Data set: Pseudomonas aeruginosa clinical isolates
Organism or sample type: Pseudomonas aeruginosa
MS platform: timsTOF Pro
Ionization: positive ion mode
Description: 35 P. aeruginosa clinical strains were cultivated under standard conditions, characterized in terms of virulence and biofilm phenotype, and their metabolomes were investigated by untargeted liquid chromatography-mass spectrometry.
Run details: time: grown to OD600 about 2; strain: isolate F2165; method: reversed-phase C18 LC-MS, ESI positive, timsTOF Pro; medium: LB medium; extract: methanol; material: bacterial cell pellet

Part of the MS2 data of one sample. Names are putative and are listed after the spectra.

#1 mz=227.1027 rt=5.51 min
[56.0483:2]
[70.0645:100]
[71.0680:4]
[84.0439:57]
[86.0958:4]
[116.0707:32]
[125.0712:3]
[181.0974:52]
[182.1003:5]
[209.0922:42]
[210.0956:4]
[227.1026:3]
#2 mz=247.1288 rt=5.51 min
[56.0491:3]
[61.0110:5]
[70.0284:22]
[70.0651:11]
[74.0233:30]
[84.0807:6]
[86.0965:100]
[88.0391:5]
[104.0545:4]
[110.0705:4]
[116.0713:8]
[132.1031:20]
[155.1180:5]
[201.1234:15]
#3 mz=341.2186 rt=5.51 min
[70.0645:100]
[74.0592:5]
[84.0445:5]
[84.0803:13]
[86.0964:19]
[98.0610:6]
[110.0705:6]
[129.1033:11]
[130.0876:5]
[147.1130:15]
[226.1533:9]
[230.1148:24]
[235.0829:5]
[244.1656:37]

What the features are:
1 (227.1027): [M+H]+, C10H14N2O4, C1CC(C(=O)O)N(C(=O)C2CCC(=O)N2)C1, PyroGlu-Pro [level 2].
Annotated peaks: 70.0645: C4H8N+ pyrrolinium (proline/pyrrolidine immonium); 84.0439: C4H6NO+ (*C1CCC(=O)N1); 86.0958: C5H12N+ (loss of C5H3NO4); 116.0707: C5H10NO2+ (loss of C5H5NO2); 125.0712: C6H9N2O+ (loss of C4H6O3); 181.0974: C9H13N2O2+ (loss of CH2O2); 209.0922: C10H13N2O3+ (loss of H2O); 227.1026: C10H15N2O4+ precursor
2 (247.1288): Likely formula C10H18N2O5 ([M+H]+, ion C10H19N2O5+). Likely class: Carboxylic acids and derivatives.
Annotated peaks: 70.0284: C3H4NO+ (loss of C7H15NO4); 70.0651: C4H8N+ (loss of C6H11NO5); 74.0233: C2H4NO2+ (loss of C8H15NO3); 84.0807: C5H10N+ (loss of C5H9NO5); 86.0965: C5H12N+ (loss of C5H7NO5); 88.0391: C3H6NO2+ (loss of C7H13NO3); 116.0713: C5H10NO2+ (loss of C5H9NO3); 155.1180: C8H15N2O+ (loss of C2H4O4); 201.1234: C9H17N2O3+ (loss of CH2O2)
Structure candidates for C10H18N2O5 [M+H]+, most likely first: beta-Aspartylleucine, CC(C)CC(NC(=O)CC(N)C(=O)O)C(=O)O (35%); aspartylleucine, CC(C)CC(NC(=O)C(N)CC(=O)O)C(=O)O (5%); none of these (60%)
3 (341.2186): C16H28N4O4, [M+H]+: prolylprolyllysine or an isomer (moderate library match). NCCCCC(NC(=O)C1CCCN1C(=O)C1CCCN1)C(=O)O.
Annotated peaks: 70.0645: C4H8N+; 84.0803: C5H10N+; 98.0610: C5H8NO+; 110.0705: C5H8N3+; 129.1033: C6H13N2O+; 147.1130: C6H15N2O2+ (loss of C10H14N2O2); 244.1656: C11H22N3O3+ (loss of C5H7NO)
